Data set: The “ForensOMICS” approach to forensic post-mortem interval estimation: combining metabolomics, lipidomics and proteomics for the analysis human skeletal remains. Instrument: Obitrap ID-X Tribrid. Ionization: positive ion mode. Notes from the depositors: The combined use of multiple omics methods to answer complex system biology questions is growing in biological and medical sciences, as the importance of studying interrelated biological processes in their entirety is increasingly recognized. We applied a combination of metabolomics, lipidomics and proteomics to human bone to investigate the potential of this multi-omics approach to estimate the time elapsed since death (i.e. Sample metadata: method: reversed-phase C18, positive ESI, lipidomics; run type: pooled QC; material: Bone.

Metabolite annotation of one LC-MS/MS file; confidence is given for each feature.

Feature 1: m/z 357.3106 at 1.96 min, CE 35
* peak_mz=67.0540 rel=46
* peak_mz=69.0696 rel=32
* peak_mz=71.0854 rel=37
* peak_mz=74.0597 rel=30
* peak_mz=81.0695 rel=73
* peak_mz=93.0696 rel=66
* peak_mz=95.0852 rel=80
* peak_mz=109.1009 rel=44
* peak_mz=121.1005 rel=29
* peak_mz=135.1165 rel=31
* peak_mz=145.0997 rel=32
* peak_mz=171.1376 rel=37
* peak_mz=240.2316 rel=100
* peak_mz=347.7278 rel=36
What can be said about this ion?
Composition C20H41N2O3+; not identified further.
Fragment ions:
  240.2316: C15H30NO+
  171.1376: C10H19O2+
  145.0997: C11H13+
  135.1165: C10H15+
  121.1005: C9H13+
  109.1009: C8H13+
  95.0852: C7H11+
  93.0696: C7H9+
  81.0695: C6H9+
  74.0597: C3H8NO+
  71.0854: C5H11+
  69.0696: C5H9+
  67.0540: C5H7+

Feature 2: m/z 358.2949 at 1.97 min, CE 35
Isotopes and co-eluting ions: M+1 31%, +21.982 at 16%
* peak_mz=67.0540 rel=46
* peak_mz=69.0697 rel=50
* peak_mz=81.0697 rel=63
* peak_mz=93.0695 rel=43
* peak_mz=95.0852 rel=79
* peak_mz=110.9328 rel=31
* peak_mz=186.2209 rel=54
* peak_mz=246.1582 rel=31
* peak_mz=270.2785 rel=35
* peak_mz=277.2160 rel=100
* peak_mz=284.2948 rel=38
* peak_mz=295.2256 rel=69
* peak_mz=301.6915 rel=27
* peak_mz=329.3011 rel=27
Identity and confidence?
Tentative composition C20H40NO4+.
Fragment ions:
  295.2256: C18H31O3+ (loss of C2H9NO)
  284.2948: C18H38NO+ (loss of C2H2O3)
  277.2160: C18H29O2+ (loss of C2H11NO2)
  270.2785: C17H36NO+ (loss of C3H4O3)
  186.2209: C12H28N+
  95.0852: C7H11+
  93.0695: C7H9+
  81.0697: C6H9+
  69.0697: C5H9+
  67.0540: C5H7+

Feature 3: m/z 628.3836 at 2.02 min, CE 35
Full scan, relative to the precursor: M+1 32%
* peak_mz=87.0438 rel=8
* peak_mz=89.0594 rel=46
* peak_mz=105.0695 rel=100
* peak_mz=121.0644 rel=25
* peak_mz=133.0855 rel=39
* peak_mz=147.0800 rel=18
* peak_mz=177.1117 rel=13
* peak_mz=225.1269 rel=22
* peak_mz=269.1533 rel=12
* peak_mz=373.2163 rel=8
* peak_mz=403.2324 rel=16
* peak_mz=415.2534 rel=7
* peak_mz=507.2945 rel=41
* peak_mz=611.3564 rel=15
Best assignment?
Tentative composition C36H54NO8+.
Fragment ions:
  611.3564: C36H51O8+ (loss of NH3)
  507.2945: C28H43O8+
  403.2324: C20H35O8+
  269.1533: C18H21O2+
  225.1269: C16H17O+
  147.0800: C10H11O+
  121.0644: C8H9O+
  105.0695: C8H9+
  87.0438: C4H7O2+

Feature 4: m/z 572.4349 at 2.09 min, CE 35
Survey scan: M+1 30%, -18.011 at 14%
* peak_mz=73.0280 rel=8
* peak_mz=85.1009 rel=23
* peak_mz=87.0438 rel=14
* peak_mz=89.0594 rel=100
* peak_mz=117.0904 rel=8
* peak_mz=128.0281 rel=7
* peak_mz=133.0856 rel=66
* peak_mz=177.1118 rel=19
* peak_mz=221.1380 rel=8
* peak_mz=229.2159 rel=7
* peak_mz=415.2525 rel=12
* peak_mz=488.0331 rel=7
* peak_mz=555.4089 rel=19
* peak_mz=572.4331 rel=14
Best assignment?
C28H62NO10+; most likely C28H58O10 as [M+NH4]+. No structure assigned. Class: Organooxygen compounds.
Possible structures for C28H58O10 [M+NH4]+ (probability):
  CCCCCCCCCCOCCOCCOCCOCCOCCOCCOCCOCCOCCO: 0.53
  CC(C)CCCCCCCOCCOCCOCCOCCOCCOCCOCCOCCOCCO: 0.04
  something else: 0.43
Fragment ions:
  572.4331: C28H62NO10+ (precursor)
  555.4089: C28H59O10+ (loss of NH3)
  415.2525: C18H39O10+
  229.2159: C14H29O2+
  221.1380: C10H21O5+
  177.1118: C8H17O4+
  133.0856: C6H13O3+
  117.0904: C6H13O2+
  89.0594: C4H9O2+
  87.0438: C4H7O2+
  85.1009: C6H13+
  73.0280: C3H5O2+

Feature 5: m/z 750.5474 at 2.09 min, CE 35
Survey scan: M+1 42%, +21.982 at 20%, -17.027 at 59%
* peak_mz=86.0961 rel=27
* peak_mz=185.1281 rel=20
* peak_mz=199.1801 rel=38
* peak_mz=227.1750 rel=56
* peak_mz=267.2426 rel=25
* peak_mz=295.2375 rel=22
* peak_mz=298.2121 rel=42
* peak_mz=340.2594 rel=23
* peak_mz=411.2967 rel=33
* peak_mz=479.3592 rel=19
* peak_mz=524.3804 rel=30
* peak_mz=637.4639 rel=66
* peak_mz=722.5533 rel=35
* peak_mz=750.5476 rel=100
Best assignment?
C39H72N7O7+; most likely C39H71N7O7 as [M+H]+. No structure assigned. Class: Carboxylic acids and derivatives.
Possible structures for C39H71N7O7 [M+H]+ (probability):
  CC(C)CC1NC(=O)C(C)NC(=O)C(CC(C)C)NC(=O)C(CC(C)C)NC(=O)C(CC(C)C)NC(=O)C(CC(C)C)NC(=O)C(CC(C)C)NC1=O (in silico): 0.13
  something else: 0.87
Fragment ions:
  750.5476: C39H72N7O7+ (precursor)
  722.5533: C38H72N7O6+ (loss of CO)
  298.2121: C15H28N3O3+
  295.2375: C17H31N2O2+
  267.2426: C16H31N2O+
  227.1750: C12H23N2O2+
  199.1801: C11H23N2O+
  185.1281: C9H17N2O2+
  86.0961: C5H12N+

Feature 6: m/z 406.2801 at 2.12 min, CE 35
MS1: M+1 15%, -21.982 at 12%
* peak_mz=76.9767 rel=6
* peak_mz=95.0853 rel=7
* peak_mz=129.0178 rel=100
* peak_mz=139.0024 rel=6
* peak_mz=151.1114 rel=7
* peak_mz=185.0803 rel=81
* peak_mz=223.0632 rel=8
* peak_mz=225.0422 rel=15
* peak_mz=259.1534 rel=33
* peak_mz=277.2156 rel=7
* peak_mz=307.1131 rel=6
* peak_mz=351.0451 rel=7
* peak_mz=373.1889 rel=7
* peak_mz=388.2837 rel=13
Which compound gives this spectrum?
C20H40NO7+; most likely C20H36O7 as [M+NH4]+. No structure assigned. Class: Carboxylic acids and derivatives.
Possible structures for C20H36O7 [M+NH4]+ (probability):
  CCCCCCOC(=O)C(O)(CC(=O)OCCCC)CC(=O)OCCCC: 0.28
  CCCCCCOC(=O)CC(O)(CC(=O)OCCCC)C(=O)OCCCC (in silico): 0.15
  tributyl 2-ethoxypropane-1,2,3-tricarboxylate, CCCCOC(=O)CC(CC(=O)OCCCC)(OCC)C(=O)OCCCC: 0.04
  something else: 0.53
Fragment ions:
  277.2156: C18H29O2+
  259.1534: C13H23O5+
  185.0803: C9H13O4+
  151.1114: C10H15O+
  129.0178: C5H5O4+
  95.0853: C7H11+

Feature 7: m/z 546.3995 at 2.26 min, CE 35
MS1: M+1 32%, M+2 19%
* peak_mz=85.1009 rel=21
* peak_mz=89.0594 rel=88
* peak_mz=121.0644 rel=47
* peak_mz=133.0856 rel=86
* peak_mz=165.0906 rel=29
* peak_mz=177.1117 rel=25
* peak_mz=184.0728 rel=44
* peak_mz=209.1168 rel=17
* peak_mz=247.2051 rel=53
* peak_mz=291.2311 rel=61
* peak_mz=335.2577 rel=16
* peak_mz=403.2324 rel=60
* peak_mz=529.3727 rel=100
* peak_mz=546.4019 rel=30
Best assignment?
Formula only (level 4): ion C29H56NO8+; adduct uncertain.
Fragment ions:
  546.4019: C29H56NO8+ (precursor)
  529.3727: C29H53O8+ (loss of NH3)
  403.2324: C20H35O8+
  291.2311: C19H31O2+
  247.2051: C17H27O+
  209.1168: C12H17O3+
  184.0728: C9H12O4+•
  165.0906: C10H13O2+
  121.0644: C8H9O+
  85.1009: C6H13+

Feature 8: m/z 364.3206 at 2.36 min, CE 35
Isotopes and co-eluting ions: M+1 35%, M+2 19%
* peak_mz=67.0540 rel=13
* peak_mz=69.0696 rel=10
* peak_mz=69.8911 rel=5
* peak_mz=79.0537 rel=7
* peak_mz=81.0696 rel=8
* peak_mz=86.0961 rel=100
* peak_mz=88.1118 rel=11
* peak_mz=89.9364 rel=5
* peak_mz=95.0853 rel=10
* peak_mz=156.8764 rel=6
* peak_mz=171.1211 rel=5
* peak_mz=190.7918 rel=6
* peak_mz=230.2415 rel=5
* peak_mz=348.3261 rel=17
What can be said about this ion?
Composition C23H42NO2+; not identified further. Class: Carboxylic acids and derivatives.
Fragment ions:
  95.0853: C7H11+
  88.1118: C5H14N+
  86.0961: C5H12N+
  81.0696: C6H9+
  79.0537: C6H7+
  69.0696: C5H9+
  67.0540: C5H7+

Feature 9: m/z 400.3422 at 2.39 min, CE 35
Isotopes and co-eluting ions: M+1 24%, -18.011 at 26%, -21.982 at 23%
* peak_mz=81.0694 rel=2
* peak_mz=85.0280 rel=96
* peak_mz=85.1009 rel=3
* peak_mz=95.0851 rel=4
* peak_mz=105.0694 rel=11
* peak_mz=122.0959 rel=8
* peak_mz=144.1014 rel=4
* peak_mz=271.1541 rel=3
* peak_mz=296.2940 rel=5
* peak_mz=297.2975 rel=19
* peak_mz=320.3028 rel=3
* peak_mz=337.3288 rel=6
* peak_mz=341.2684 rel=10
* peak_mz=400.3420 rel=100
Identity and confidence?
CAR 16:0, C23H45NO4, [M+H]+; acylcarnitine by its class-specific fragments.
Fragment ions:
  400.3420: C23H46NO4+ (precursor)
  341.2684: C20H37O4+ (loss of C3H9N)
  296.2940: C19H38NO+
  144.1014: C7H14NO2+
  122.0959: C8H12N+
  105.0694: C8H9+
  95.0851: C7H11+
  85.0280: C4H5O2+

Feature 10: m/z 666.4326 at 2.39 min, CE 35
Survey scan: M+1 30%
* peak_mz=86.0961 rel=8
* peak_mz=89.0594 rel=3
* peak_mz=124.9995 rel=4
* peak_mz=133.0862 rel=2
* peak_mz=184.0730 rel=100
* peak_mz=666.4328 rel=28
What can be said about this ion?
Lipid PC 25:1;O2 (C33H64NO10P, [M+H]+); chains and positions are not fixed.
Fragment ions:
  666.4328: C33H65NO10P+ (precursor)
  184.0730: C5H15NO4P+
  124.9995: C2H6O4P+
  86.0961: C5H12N+

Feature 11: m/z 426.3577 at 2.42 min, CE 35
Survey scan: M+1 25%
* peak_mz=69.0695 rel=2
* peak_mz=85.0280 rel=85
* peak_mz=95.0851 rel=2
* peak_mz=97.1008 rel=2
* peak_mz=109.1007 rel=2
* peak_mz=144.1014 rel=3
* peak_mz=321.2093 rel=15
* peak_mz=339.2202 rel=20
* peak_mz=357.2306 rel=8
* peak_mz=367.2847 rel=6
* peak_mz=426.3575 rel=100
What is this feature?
CAR 18:1, C25H47NO4, [M+H]+; acylcarnitine by its class-specific fragments. Double-bond position and branching are not determined.
Fragment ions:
  426.3575: C25H48NO4+ (precursor)
  144.1014: C7H14NO2+
  85.0280: C4H5O2+

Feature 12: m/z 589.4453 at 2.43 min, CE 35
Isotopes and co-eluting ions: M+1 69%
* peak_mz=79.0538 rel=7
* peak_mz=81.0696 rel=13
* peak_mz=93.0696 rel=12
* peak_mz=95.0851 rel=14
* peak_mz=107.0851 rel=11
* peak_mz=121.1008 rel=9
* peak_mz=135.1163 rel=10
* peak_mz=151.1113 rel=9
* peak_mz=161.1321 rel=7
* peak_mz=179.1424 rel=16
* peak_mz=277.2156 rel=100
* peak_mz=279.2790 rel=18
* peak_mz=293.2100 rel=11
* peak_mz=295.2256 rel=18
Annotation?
Composition C36H61O6+; not identified further.
Fragment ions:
  295.2256: C18H31O3+
  293.2100: C18H29O3+
  277.2156: C18H29O2+
  179.1424: C12H19O+
  161.1321: C12H17+
  151.1113: C10H15O+
  135.1163: C10H15+
  121.1008: C9H13+
  107.0851: C8H11+
  95.0851: C7H11+
  93.0696: C7H9+
  81.0696: C6H9+
  79.0538: C6H7+

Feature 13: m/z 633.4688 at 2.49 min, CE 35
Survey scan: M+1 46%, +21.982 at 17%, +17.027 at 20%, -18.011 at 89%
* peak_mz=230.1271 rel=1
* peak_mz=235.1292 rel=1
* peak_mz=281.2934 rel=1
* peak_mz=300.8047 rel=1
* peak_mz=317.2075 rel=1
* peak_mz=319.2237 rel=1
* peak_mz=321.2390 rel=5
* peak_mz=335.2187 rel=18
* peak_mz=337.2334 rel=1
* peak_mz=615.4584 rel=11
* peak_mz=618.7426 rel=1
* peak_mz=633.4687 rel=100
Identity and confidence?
C36H66NaO7+; most likely C36H66O7 as [M+Na]+. No structure assigned.
Fragment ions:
  633.4687: C36H66NaO7+ (precursor)
  615.4584: C36H64NaO6+ (loss of H2O)
  337.2334: C18H34NaO4+
  335.2187: C18H32NaO4+
  321.2390: C18H34NaO3+
  317.2075: C18H30NaO3+

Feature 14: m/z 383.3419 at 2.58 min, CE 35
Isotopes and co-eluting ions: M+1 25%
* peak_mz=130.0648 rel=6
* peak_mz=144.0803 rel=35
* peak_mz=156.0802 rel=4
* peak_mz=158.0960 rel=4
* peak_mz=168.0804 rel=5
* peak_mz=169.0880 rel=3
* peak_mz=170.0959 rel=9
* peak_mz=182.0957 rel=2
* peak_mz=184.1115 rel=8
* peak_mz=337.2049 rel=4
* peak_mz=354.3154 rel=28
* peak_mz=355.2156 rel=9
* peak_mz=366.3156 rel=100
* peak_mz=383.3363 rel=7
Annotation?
C26H43N2+; most likely C26H42N2 as [M+H]+. No structure assigned.
Possible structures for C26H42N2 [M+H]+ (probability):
  1-pentadecyl-2,3,4,9-tetrahydro-1H-pyrido[3,4-b]indole, CCCCCCCCCCCCCCCC1NCCc2c1[nH]c1ccccc21: 0.50
  something else: 0.50
Fragment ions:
  383.3363: C26H43N2+ (precursor)
  366.3156: C26H40N+ (loss of NH3)
  354.3154: C25H40N+ (loss of CH3N)
  184.1115: C13H14N+
  170.0959: C12H12N+
  168.0804: C12H10N+
  144.0803: C10H10N+
  130.0648: C9H8N+

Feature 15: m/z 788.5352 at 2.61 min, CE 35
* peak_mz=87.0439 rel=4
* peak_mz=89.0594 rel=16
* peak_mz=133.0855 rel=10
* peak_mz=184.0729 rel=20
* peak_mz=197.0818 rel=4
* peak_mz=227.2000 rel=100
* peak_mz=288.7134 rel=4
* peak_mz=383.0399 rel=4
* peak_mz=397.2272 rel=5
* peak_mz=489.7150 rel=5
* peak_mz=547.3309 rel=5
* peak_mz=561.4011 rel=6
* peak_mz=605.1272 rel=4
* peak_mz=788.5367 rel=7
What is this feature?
Composition C38H78NO15+; not identified further.
Possible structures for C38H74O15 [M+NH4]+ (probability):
  CCCCCCCCCCCC(=O)OCCOCCOCCOCCOCCOCCOCCOCCOCCOCCOCCOCCOC(C)=O: 0.13
  CCCCCCCCCCCC(=O)OCCOCCOCCOCCOCCOCCOCCOCCOCCOCCOCCOCCC(=O)OC: 0.06
  something else: 0.81
Fragment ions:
  788.5367: C38H78NO15+ (precursor)
  547.3309: C24H51O13+
  227.2000: C14H27O2+
  184.0729: C9H12O4+•
  133.0855: C6H13O3+
  89.0594: C4H9O2+
  87.0439: C4H7O2+

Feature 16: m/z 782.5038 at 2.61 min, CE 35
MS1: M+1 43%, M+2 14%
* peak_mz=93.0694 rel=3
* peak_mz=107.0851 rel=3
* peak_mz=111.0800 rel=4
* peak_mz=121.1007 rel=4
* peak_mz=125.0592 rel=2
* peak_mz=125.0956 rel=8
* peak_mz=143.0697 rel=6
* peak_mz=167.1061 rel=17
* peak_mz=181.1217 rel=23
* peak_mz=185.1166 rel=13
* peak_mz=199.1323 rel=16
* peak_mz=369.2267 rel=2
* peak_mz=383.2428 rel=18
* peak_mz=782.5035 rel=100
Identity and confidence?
[M+NH4]+ of Dinactin (C42H68O12); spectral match. CCC1CC2CCC(O2)C(C)C(=O)OC(C)CC2CCC(O2)C(C)C(=O)OC(CC)CC2CCC(O2)C(C)C(=O)OC(C)CC2CCC(O2)C(C)C(=O)O1. Belongs to Phenylpropanoids and polyketides > Macrolides and analogues.
Fragment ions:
  782.5035: C42H72NO12+ (precursor)
  383.2428: C21H35O6+
  369.2267: C20H33O6+
  199.1323: C11H19O3+
  185.1166: C10H17O3+
  181.1217: C11H17O2+
  167.1061: C10H15O2+
  143.0697: C7H11O3+
  125.0956: C8H13O+
  121.1007: C9H13+
  111.0800: C7H11O+
  93.0694: C7H9+

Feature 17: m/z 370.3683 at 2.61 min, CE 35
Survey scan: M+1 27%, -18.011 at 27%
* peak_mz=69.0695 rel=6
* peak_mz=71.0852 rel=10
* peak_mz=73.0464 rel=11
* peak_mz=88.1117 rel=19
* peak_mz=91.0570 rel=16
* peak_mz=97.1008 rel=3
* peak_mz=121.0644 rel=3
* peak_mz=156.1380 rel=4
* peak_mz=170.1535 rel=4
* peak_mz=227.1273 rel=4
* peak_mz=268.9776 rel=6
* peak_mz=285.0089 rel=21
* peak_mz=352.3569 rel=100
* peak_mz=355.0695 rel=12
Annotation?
Tentative composition C23H48NO2+.
Fragment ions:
  352.3569: C23H46NO+ (loss of H2O)
  88.1117: C5H14N+
  71.0852: C5H11+
  69.0695: C5H9+

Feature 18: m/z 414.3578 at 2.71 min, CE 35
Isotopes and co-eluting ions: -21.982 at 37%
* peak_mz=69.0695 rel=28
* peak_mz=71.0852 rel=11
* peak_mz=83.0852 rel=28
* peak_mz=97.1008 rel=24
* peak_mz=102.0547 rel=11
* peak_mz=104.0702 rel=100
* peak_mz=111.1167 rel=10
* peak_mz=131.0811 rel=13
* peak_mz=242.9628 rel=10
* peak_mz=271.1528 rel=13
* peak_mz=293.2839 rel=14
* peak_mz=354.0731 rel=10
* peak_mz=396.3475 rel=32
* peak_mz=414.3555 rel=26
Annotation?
Composition C24H48NO4+; not identified further. Class: Carboxylic acids and derivatives.
Fragment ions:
  414.3555: C24H48NO4+ (precursor)
  396.3475: C24H46NO3+ (loss of H2O)
  293.2839: C20H37O+
  111.1167: C8H15+
  104.0702: C4H10NO2+
  102.0547: C4H8NO2+
  97.1008: C7H13+
  83.0852: C6H11+
  71.0852: C5H11+
  69.0695: C5H9+

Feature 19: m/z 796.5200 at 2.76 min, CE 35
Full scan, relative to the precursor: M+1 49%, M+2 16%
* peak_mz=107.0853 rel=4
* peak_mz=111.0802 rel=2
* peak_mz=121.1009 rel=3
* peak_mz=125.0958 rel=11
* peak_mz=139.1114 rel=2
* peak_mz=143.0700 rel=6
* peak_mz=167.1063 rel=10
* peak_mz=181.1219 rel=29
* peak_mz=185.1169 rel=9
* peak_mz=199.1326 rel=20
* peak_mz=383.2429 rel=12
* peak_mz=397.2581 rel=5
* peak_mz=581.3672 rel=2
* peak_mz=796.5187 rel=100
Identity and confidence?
Putatively Trinactin (C43H70O12, [M+NH4]+): CCC1CC2CCC(O2)C(C)C(=O)OC(CC)CC2CCC(O2)C(C)C(=O)OC(CC)CC2CCC(O2)C(C)C(=O)OC(C)CC2CCC(O2)C(C)C(=O)O1. (Phenylpropanoids and polyketides > Macrolides and analogues).
Fragment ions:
  796.5187: C43H74NO12+ (precursor)
  397.2581: C22H37O6+
  383.2429: C21H35O6+
  199.1326: C11H19O3+
  185.1169: C10H17O3+
  181.1219: C11H17O2+
  167.1063: C10H15O2+
  143.0700: C7H11O3+
  125.0958: C8H13O+
  121.1009: C9H13+
  111.0802: C7H11O+
  107.0853: C8H11+

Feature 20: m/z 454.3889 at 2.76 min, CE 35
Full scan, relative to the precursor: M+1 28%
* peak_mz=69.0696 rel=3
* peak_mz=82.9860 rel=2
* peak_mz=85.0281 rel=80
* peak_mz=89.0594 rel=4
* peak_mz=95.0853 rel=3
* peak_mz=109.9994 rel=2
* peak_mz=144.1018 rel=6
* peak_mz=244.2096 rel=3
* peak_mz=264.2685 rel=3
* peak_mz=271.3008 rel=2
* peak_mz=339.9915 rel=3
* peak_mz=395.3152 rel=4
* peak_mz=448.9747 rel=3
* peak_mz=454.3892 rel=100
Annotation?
Fragments are those of a acylcarnitine. Mass fits CAR 20:1, C27H51NO4, as [M+H]+.
Fragment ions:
  454.3892: C27H52NO4+ (precursor)
  395.3152: C24H43O4+ (loss of C3H9N)
  144.1018: C7H14NO2+
  85.0281: C4H5O2+
  69.0696: C5H9+

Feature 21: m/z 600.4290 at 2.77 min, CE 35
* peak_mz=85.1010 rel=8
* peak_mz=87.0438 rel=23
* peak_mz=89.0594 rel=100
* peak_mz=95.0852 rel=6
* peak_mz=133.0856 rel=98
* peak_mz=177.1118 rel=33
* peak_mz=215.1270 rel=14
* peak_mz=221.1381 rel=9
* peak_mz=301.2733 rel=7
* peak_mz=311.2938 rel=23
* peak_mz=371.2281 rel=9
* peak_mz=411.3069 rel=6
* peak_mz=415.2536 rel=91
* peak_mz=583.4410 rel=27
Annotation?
C29H62NO11+; most likely C29H58O11 as [M+NH4]+. No structure assigned.
Possible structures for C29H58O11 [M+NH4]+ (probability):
  CCCCCCCCCCCOCCOCCOCCOCCOCCOCCOCCOCCOCC(=O)O (in silico): 0.15
  CCCCCCCCCCC(=O)OCCOCCOCCOCCOCCOCCOCCOCCOCCO (in silico): 0.04
  something else: 0.81
Fragment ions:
  415.2536: C18H39O10+
  311.2938: C20H39O2+
  301.2733: C18H37O3+
  221.1381: C10H21O5+
  215.1270: C11H19O4+
  177.1118: C8H17O4+
  133.0856: C6H13O3+
  95.0852: C7H11+
  89.0594: C4H9O2+
  87.0438: C4H7O2+
  85.1010: C6H13+

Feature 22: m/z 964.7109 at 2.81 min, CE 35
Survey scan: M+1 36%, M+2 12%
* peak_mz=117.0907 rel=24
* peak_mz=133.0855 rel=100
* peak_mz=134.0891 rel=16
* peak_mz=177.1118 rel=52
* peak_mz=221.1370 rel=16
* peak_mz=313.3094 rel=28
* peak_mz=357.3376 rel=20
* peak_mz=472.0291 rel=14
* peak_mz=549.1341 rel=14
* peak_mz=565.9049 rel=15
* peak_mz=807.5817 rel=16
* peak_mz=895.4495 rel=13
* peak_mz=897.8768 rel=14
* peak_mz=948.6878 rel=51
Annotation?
C48H102NO17+; most likely C48H98O17 as [M+NH4]+. No structure assigned. Class: Organooxygen compounds.
Possible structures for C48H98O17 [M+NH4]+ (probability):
  CCCCCCCCCCCCCCCCOCCOCCOCCOCCOCCOCCOCCOCCOCCOCCOCCOCCOCCOCCOCCOCCO: 0.49
  something else: 0.51
Fragment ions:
  357.3376: C25H43N+•
  313.3094: C20H41O2+
  221.1370: C10H21O5+
  177.1118: C8H17O4+
  133.0855: C6H13O3+
  117.0907: C6H13O2+

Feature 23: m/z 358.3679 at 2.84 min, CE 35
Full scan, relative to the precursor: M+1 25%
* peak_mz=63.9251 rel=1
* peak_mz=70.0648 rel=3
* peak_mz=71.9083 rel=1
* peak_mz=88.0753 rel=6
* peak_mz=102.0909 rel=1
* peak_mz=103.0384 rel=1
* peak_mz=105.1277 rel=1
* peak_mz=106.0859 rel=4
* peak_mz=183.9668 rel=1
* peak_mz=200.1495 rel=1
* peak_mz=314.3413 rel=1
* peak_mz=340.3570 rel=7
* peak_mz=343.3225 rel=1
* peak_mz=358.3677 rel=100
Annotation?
Composition C22H48NO2+; not identified further.
Fragment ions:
  358.3677: C22H48NO2+ (precursor)
  340.3570: C22H46NO+ (loss of H2O)
  314.3413: C20H44NO+ (loss of C2H4O)

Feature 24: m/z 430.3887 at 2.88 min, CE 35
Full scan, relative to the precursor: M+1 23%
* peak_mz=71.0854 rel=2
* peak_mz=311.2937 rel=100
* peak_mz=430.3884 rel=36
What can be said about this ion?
Composition C25H52NO4+; not identified further. Class: Fatty Acyls.
Fragment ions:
  430.3884: C25H52NO4+ (precursor)
  311.2937: C20H39O2+

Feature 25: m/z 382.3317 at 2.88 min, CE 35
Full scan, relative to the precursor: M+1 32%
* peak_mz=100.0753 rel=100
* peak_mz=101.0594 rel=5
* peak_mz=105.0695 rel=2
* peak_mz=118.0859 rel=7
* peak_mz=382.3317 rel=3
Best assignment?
Lipid FA 18:1 amide of valine (C23H43NO3, [M+H]+); chains and positions are not fixed.
Fragment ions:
  382.3317: C23H44NO3+ (precursor)
  118.0859: C5H12NO2+
  101.0594: C5H9O2+
  100.0753: C5H10NO+

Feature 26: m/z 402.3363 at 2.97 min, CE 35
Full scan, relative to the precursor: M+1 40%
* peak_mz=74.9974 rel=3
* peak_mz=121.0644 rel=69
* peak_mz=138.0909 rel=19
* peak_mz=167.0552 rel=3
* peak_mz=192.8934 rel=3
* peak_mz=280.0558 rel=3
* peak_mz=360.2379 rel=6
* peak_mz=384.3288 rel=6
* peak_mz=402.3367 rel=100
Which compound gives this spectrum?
Composition C26H44NO2+; not identified further. Class: Phenols.
Fragment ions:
  402.3367: C26H44NO2+ (precursor)
  138.0909: C8H12NO+
  121.0644: C8H9O+

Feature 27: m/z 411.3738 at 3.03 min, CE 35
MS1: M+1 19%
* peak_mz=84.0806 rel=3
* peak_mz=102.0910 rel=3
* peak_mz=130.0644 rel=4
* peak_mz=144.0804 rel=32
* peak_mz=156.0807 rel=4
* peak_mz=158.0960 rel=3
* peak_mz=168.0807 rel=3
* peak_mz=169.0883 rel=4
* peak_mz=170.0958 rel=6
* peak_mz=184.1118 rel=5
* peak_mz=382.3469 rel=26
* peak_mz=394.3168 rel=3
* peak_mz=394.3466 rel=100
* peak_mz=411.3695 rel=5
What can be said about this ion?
C28H47N2+; most likely C28H46N2 as [M+H]+. No structure assigned. Class: Indoles and derivatives.
Possible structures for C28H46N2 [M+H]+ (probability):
  1-heptadecyl-2,3,4,9-tetrahydro-1H-pyrido[3,4-b]indole, CCCCCCCCCCCCCCCCCC1NCCc2c1[nH]c1ccccc21: 0.45
  CCCCCCCCCCCCCCCCC1(C)NCCc2c1[nH]c1ccccc21 (in silico): 0.03
  something else: 0.52
Fragment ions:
  411.3695: C28H47N2+ (precursor)
  394.3466: C28H44N+ (loss of NH3)
  382.3469: C27H44N+ (loss of CH3N)
  184.1118: C13H14N+
  170.0958: C12H12N+
  156.0807: C11H10N+
  144.0804: C10H10N+
  130.0644: C9H8N+

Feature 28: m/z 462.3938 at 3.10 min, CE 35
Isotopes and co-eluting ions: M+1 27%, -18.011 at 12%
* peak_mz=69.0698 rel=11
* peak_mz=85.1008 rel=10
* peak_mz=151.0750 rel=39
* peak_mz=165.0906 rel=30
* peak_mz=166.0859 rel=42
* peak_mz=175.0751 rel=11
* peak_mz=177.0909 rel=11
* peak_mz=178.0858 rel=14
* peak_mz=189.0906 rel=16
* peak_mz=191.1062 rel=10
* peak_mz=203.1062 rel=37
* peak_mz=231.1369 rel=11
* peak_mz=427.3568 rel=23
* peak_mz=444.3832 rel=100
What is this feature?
Tentative composition C29H52NO3+.
Fragment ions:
  444.3832: C29H50NO2+ (loss of H2O)
  427.3568: C29H47O2+ (loss of H2O + NH3)
  231.1369: C15H19O2+
  203.1062: C13H15O2+
  191.1062: C12H15O2+
  189.0906: C12H13O2+
  178.0858: C10H12NO2+
  177.0909: C11H13O2+
  175.0751: C11H11O2+
  166.0859: C9H12NO2+
  165.0906: C10H13O2+
  151.0750: C9H11O2+
  85.1008: C6H13+
  69.0698: C5H9+

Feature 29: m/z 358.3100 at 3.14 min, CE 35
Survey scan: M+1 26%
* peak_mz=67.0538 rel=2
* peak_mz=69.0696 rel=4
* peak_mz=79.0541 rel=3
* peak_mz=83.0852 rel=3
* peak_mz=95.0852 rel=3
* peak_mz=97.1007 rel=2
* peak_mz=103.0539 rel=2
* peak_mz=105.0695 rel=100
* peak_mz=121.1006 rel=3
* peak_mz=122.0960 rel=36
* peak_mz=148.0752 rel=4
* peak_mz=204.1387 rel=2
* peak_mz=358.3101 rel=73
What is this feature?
C24H40NO+; most likely C24H39NO as [M+H]+. No structure assigned.
Fragment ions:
  358.3101: C24H40NO+ (precursor)
  122.0960: C8H12N+
  105.0695: C8H9+
  69.0696: C5H9+

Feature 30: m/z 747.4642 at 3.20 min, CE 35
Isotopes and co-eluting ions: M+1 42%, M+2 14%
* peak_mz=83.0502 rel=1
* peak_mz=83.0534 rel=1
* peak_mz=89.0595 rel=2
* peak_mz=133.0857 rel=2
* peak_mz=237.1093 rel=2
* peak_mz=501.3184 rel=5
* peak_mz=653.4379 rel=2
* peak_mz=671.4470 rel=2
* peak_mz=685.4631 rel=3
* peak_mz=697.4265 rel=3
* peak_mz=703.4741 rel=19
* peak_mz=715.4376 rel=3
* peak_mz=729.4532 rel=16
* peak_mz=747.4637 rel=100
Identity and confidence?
Putatively Nigericin (C40H68O11, [M+Na]+): COC1CC(CC2CCC(C)C(C(C)C(=O)O)O2)OC2(OC(C)(C3CCC(C)(C4OC(C5OC(O)(CO)C(C)CC5C)CC4C)O3)CC2C)C1C.
Fragment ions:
  747.4637: C40H68NaO11+ (precursor)
  729.4532: C40H66NaO10+ (loss of H2O)
  715.4376: C39H64NaO10+ (loss of CH4O)
  703.4741: C39H68NaO9+ (loss of CO2)
  685.4631: C39H66NaO8+ (loss of CH2O3)
  237.1093: C11H18NaO4+

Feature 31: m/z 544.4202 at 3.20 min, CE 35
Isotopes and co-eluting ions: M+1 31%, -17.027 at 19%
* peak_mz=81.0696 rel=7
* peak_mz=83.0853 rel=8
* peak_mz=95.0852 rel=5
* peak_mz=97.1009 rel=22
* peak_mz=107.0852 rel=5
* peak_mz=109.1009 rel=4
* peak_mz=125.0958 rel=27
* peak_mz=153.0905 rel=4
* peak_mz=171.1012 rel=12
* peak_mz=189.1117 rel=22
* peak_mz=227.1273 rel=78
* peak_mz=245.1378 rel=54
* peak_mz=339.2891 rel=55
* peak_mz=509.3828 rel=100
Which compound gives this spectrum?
Composition C30H58NO7+; not identified further. Class: Glycerolipids.
Fragment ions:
  509.3828: C30H53O6+ (loss of H2O + NH3)
  339.2891: C21H39O3+
  245.1378: C12H21O5+
  227.1273: C12H19O4+
  189.1117: C9H17O4+
  171.1012: C9H15O3+
  125.0958: C8H13O+
  109.1009: C8H13+
  107.0852: C8H11+
  97.1009: C7H13+
  95.0852: C7H11+
  83.0853: C6H11+
  81.0696: C6H9+

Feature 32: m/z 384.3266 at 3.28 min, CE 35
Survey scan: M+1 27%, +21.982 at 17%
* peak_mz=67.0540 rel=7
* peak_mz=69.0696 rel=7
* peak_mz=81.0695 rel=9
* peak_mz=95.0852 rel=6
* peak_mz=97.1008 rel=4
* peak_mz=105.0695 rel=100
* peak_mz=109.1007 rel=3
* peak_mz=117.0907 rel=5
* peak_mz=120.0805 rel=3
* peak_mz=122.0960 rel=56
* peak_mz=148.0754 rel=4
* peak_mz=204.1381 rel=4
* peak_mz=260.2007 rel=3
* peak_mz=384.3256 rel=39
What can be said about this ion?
C26H42NO+; most likely C26H41NO as [M+H]+. No structure assigned.
Fragment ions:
  384.3256: C26H42NO+ (precursor)
  122.0960: C8H12N+
  105.0695: C8H9+
  97.1008: C7H13+
  95.0852: C7H11+
  81.0695: C6H9+
  69.0696: C5H9+
  67.0540: C5H7+

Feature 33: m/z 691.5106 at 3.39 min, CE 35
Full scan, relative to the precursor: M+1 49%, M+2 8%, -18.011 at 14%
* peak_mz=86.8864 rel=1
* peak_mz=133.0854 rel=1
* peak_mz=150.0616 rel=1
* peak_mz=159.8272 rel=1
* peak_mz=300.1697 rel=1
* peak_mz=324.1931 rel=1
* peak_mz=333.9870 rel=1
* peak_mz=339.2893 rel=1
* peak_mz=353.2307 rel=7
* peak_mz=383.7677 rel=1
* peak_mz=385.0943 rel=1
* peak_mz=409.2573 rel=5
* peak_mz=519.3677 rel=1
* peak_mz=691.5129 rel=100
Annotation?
C39H72NaO8+; most likely C39H72O8 as [M+Na]+. No structure assigned.
Fragment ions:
  691.5129: C39H72NaO8+ (precursor)
  409.2573: C23H37O6+
  353.2307: C20H33O5+
  339.2893: C21H39O3+
